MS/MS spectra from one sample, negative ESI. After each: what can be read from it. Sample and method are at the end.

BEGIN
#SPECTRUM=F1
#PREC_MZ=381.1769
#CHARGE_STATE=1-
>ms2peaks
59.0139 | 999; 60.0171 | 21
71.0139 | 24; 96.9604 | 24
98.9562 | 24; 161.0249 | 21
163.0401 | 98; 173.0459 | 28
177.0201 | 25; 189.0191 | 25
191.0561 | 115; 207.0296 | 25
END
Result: Ion formula C16H29O10-; adduct and structure open. Collision energy 27.5.
Annotated peaks: 191.0561 = C7H11O6- loss of C9H18O4 | 163.0401 = C9H7O3- | 59.0139 = C2H3O2-

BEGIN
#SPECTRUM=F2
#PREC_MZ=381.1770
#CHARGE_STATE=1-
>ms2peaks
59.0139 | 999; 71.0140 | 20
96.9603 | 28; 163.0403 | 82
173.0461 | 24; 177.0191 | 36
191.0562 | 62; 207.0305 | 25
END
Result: Ion formula C16H29O10-; adduct and structure open. Collision energy 27.5.
Annotated peaks: 191.0562 = C7H11O6- loss of C9H18O4 | 163.0403 = C9H7O3- | 59.0139 = C2H3O2-

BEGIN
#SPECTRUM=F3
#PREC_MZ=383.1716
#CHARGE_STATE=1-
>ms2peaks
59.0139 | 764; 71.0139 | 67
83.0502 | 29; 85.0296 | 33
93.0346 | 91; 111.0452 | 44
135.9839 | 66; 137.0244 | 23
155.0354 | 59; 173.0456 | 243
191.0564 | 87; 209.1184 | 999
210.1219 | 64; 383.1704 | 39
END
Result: Ion formula C19H27O8-; adduct and structure open. Collision energy 27.5.
Annotated peaks: 383.1704 = C19H27O8- precursor | 209.1184 = C12H17O3- loss of C7H10O5 | 191.0564 = C7H11O6- loss of C12H16O2 | 173.0456 = C7H9O5- | 155.0354 = C7H7O4- | 111.0452 = C6H7O2- | 93.0346 = C6H5O- | 71.0139 = C3H3O2- | 59.0139 = C2H3O2-

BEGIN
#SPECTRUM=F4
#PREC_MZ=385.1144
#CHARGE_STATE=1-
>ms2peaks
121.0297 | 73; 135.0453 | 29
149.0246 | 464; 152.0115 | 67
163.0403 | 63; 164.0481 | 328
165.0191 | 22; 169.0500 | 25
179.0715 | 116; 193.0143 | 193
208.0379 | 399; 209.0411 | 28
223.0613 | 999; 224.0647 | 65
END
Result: C17H21O10-; most likely C17H22O10 as [M-H]-. No structure assigned. Collision energy 27.5.
Chance of each structure for C17H22O10 [M-H]-: Sinapic acid O-glucoside, COc1cc(C=CC(=O)O)cc(OC)c1OC1OC(CO)C(O)C(O)C1O: 0.49 | Sinapoylhexoside, COc1cc(C=CC(=O)OC2OC(CO)C(O)C(O)C2O)cc(OC)c1O: 0.16 | not listed: 0.35
Annotated peaks: 223.0613 = C11H11O5- loss of C6H10O5 | 208.0379 = C10H8O5-• | 193.0143 = C9H5O5- loss of C8H16O5 | 179.0715 = C10H11O3- | 164.0481 = C9H8O3-• | 163.0403 = C9H7O3- | 149.0246 = C8H5O3- | 121.0297 = C7H5O2-

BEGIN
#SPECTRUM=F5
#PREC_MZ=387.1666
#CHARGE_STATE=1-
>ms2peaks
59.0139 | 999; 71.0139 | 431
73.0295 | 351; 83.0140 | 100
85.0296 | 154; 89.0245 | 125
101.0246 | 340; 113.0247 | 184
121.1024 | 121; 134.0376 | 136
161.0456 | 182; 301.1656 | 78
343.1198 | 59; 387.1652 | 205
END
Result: C18H27O9-; most likely C18H28O9 as [M-H]-. No structure assigned. Collision energy 27.5.
Chance of each structure for C18H28O9 [M-H]-: CC(=O)OCC1OC(OCC=C(C)CCC=C(C)C(=O)O)C(O)C(O)C1O (in silico): 0.19 | CC(=O)OCC1OC(OCC(C)=CCCC(C)=CC(=O)O)C(O)C(O)C1O (in silico): 0.04 | not listed: 0.77
Annotated peaks: 387.1652 = C18H27O9- precursor | 301.1656 = C15H25O6- loss of C3H2O3 | 161.0456 = C6H9O5- | 134.0376 = C8H6O2-• | 121.1024 = C9H13- | 113.0247 = C5H5O3- | 101.0246 = C4H5O3- | 89.0245 = C3H5O3- | 85.0296 = C4H5O2- | 83.0140 = C4H3O2- | 73.0295 = C3H5O2- | 71.0139 = C3H3O2- | 59.0139 = C2H3O2-

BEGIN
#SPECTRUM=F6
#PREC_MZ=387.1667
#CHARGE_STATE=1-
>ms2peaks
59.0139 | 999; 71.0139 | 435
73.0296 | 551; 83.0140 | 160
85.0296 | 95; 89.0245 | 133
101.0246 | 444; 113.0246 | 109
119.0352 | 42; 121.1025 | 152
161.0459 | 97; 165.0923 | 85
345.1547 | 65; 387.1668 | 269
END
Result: C18H27O9-; most likely C18H28O9 as [M-H]-. No structure assigned. Collision energy 27.5.
Chance of each structure for C18H28O9 [M-H]-: CC(=O)OCC1OC(OCC=C(C)CCC=C(C)C(=O)O)C(O)C(O)C1O (in silico): 0.19 | CC(=O)OCC1OC(OCC(C)=CCCC(C)=CC(=O)O)C(O)C(O)C1O (in silico): 0.04 | not listed: 0.77
Annotated peaks: 387.1668 = C18H27O9- precursor | 165.0923 = C10H13O2- | 161.0459 = C6H9O5- | 121.1025 = C9H13- | 119.0352 = C4H7O4- | 113.0246 = C5H5O3- | 101.0246 = C4H5O3- | 89.0245 = C3H5O3- | 85.0296 = C4H5O2- | 83.0140 = C4H3O2- | 73.0296 = C3H5O2- | 71.0139 = C3H3O2- | 59.0139 = C2H3O2-

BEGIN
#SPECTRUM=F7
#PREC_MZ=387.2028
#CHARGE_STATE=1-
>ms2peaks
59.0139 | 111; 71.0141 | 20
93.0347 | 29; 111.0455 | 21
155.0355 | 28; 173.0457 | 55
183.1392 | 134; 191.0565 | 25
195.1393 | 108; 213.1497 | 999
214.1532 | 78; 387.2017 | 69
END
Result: Ion formula C19H31O8-; adduct and structure open. Class: Organooxygen compounds. Collision energy 27.5.
Annotated peaks: 387.2017 = C19H31O8- precursor | 213.1497 = C12H21O3- loss of C7H10O5 | 195.1393 = C12H19O2- loss of C7H12O6 | 183.1392 = C11H19O2- | 173.0457 = C7H9O5- | 59.0139 = C2H3O2-

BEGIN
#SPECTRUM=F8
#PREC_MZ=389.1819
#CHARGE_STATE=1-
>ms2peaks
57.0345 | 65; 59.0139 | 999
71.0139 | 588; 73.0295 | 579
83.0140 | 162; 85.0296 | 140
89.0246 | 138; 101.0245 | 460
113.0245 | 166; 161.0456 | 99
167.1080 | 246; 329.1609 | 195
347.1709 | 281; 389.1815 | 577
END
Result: Ion formula C18H29O9-; adduct and structure open. Collision energy 27.5.
Annotated peaks: 389.1815 = C18H29O9- precursor | 347.1709 = C16H27O8- loss of C2H2O | 329.1609 = C16H25O7- loss of C2H4O2 | 167.1080 = C10H15O2- | 161.0456 = C6H9O5- | 113.0245 = C5H5O3- | 101.0245 = C4H5O3- | 89.0246 = C3H5O3- | 85.0296 = C4H5O2- | 83.0140 = C4H3O2- | 73.0295 = C3H5O2- | 71.0139 = C3H3O2- | 59.0139 = C2H3O2- | 57.0345 = C3H5O-

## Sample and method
Species named by the depositors: Juncus setchuensis
Mass spectrometer: Q Exactive
Project: Reference metabolome of Juncus setchuensis, several tissues, redundant spectra removed
